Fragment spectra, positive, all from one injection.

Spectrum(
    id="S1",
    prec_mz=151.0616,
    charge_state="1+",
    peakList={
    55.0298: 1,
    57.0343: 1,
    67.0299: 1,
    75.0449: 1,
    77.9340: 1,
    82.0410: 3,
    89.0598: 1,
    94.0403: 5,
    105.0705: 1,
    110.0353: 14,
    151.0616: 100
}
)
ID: Ion formula C6H7N4O+; adduct and structure open. Estimated probability 1.00. Elutes at 318 s.
Peak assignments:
- m/z 57.0343 C3H5O+ (loss of C3H2N4)
- m/z 82.0410 C3H4N3+ (loss of C3H3NO)
- m/z 94.0403 C4H4N3+ (loss of C2H3NO)
- m/z 110.0353 C4H4N3O+ (loss of C2H3N)
- m/z 151.0616 C6H7N4O+ (precursor)

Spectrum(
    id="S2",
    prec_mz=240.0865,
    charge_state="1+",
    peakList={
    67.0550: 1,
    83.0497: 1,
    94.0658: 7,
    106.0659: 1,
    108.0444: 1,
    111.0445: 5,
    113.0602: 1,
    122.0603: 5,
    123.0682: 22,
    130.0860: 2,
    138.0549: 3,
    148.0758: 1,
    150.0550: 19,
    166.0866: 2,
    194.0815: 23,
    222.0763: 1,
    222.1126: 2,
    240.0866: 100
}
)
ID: Ion C11H14NO5+, likely [M+H]+ of C11H13NO5; structure open. Estimated probability 0.82. Elutes at 333 s.
Peak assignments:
- m/z 67.0550 C5H7+
- m/z 94.0658 C6H8N+
- m/z 111.0445 C6H7O2+
- m/z 122.0603 C7H8NO+
- m/z 123.0682 C7H9NO+•
- m/z 138.0549 C7H8NO2+
- m/z 148.0758 C9H10NO+ (loss of C2H4O4)
- m/z 150.0550 C8H8NO2+ (loss of C3H6O3)
- m/z 166.0866 C9H12NO2+ (loss of C2H2O3)
- m/z 194.0815 C10H12NO3+ (loss of CH2O2)
- m/z 222.0763 C11H12NO4+ (loss of H2O)
- m/z 240.0866 C11H14NO5+ (precursor)

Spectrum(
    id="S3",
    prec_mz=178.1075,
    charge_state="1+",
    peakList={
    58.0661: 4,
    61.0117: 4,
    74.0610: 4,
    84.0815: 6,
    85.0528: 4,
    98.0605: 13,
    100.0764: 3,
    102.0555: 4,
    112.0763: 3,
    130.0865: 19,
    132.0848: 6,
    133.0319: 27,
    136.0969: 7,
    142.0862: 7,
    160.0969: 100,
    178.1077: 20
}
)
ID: Ion C7H16NO4+, likely [M+H]+ of C7H15NO4; structure open. Estimated probability 0.97. Elutes at 337 s.
Peak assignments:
- m/z 84.0815 C5H10N+ (loss of C2H6O4)
- m/z 98.0605 C5H8NO+ (loss of C2H8O3)
- m/z 102.0555 C4H8NO2+ (loss of C3H8O2)
- m/z 130.0865 C6H12NO2+ (loss of CH4O2)
- m/z 136.0969 C5H14NO3+ (loss of C2H2O)
- m/z 142.0862 C7H12NO2+ (loss of 2 H2O)
- m/z 160.0969 C7H14NO3+ (loss of H2O)
- m/z 178.1077 C7H16NO4+ (precursor)

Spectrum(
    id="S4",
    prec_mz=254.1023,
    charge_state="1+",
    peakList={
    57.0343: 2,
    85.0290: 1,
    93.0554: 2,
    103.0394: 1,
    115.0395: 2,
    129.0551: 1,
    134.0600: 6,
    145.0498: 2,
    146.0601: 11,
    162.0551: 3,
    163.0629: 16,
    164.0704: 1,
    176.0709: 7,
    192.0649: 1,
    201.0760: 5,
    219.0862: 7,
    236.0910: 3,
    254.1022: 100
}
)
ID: Tentative composition C12H16NO5+. Estimated probability 0.80. Elutes at 343 s.
Peak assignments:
- m/z 57.0343 C3H5O+
- m/z 93.0554 C3H9O3+
- m/z 103.0394 C4H7O3+
- m/z 115.0395 C5H7O3+
- m/z 129.0551 C6H9O3+
- m/z 134.0600 C8H8NO+
- m/z 145.0498 C6H9O4+
- m/z 146.0601 C9H8NO+
- m/z 162.0551 C9H8NO2+ (loss of C3H8O3)
- m/z 163.0629 C9H9NO2+•
- m/z 164.0704 C9H10NO2+ (loss of C3H6O3)
- m/z 176.0709 C10H10NO2+ (loss of C2H6O3)
- m/z 201.0760 C9H13O5+ (loss of C3H3N)
- m/z 254.1022 C12H16NO5+ (precursor)

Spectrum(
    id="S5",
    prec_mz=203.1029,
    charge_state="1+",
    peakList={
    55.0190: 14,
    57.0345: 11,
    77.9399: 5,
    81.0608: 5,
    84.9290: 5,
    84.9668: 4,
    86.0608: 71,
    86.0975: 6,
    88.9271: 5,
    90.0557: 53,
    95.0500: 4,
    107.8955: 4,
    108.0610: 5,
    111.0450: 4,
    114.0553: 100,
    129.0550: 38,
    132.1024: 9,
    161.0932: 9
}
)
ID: Ion C8H15N2O4+, likely [M+H]+ of C8H14N2O4; structure open. Class: Carboxylic acids and derivatives. Estimated probability 0.94. Elutes at 347 s.
Ranked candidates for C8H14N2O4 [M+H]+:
- 2-[[(2S)-2-acetamidopropanoyl]amino]propanoic acid, CC(=O)NC(C)C(=O)NC(C)C(=O)O 0.51
- something else 0.49
Peak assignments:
- m/z 57.0345 C3H5O+
- m/z 86.0608 C4H8NO+
- m/z 86.0975 C5H12N+
- m/z 90.0557 C3H8NO2+
- m/z 95.0500 C6H7O+
- m/z 111.0450 C6H7O2+ (loss of C2H8N2O2)
- m/z 114.0553 C5H8NO2+ (loss of C3H7NO2)
- m/z 129.0550 C6H9O3+ (loss of C2H6N2O)
- m/z 132.1024 C6H14NO2+ (loss of C2HNO2)
- m/z 161.0932 C6H13N2O3+ (loss of C2H2O)

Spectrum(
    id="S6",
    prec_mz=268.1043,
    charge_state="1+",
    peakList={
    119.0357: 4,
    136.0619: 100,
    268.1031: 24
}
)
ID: Ion formula C10H14N5O4+; adduct and structure open. Estimated probability 0.99. Elutes at 353 s.
Ranked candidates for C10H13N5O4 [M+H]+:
- 2-(hydroxymethyl)-5-(2-imino-1H-purin-9-yl)oxolane-3,4-diol, N=c1nc2c(c[nH]1)ncn2C1OC(CO)C(O)C1O 0.12
- Adenosine, Nc1ncnc2c1ncn2C1OC(CO)C(O)C1O 0.05
- Nc1nncc2c1ncn2C1OC(CO)C(O)C1O 0.04
- something else 0.79
Peak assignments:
- m/z 136.0619 C5H6N5+
- m/z 268.1031 C10H14N5O4+ (precursor)

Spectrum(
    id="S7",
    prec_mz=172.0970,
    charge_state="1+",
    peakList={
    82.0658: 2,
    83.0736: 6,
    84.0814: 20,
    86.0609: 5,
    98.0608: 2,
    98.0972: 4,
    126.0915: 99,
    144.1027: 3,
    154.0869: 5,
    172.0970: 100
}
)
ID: Ion C8H14NO3+, likely [M+H]+ of C8H13NO3; structure open. Estimated probability 0.96. Elutes at 358 s.
Peak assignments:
- m/z 84.0814 C5H10N+ (loss of C3H4O3)
- m/z 86.0609 C4H8NO+ (loss of C4H6O2)
- m/z 98.0972 C6H12N+ (loss of C2H2O3)
- m/z 126.0915 C7H12NO+ (loss of CH2O2)
- m/z 154.0869 C8H12NO2+ (loss of H2O)
- m/z 172.0970 C8H14NO3+ (precursor)

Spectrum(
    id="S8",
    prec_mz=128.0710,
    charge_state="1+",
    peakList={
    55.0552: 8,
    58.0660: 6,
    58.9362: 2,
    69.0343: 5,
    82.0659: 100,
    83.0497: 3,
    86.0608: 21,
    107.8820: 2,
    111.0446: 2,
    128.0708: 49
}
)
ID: Ion formula C6H10NO2+; adduct and structure open. Estimated probability 1.00. Elutes at 373 s.
Ranked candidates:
- O=C(O)C1=NCCCC1 as [M+H]+ 0.08
- Isoguvacine, O=C(O)C1=CCNCC1 as [M+H]+ 0.07
- O=C(O)C1CCC(O)CN1 as [M+H-H2O]+ 0.04
- 4-Methylene-proline, C=C1CNC(C(=O)O)C1 as [M+H]+ 0.04
- something else 0.77
Peak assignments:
- m/z 55.0552 C4H7+ (loss of C2H3NO2)
- m/z 58.0660 C3H8N+ (loss of C3H2O2)
- m/z 69.0343 C4H5O+ (loss of C2H5NO)
- m/z 82.0659 C5H8N+ (loss of CH2O2)
- m/z 86.0608 C4H8NO+ (loss of C2H2O)
- m/z 128.0708 C6H10NO2+ (precursor)

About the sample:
Species: Homo sapiens
MS platform: Thermo Q Exactive HF hybrid Orbitrap
Study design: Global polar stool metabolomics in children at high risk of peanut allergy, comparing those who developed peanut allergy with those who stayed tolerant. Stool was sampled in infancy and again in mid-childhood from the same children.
This injection: material: feces; clinical group: peanut allergic; chromatography: HILIC; SeQuant ZIC-pHILIC (150 x 2.1 mm,5um); allergic infant: Allergic 8 yrs
Project: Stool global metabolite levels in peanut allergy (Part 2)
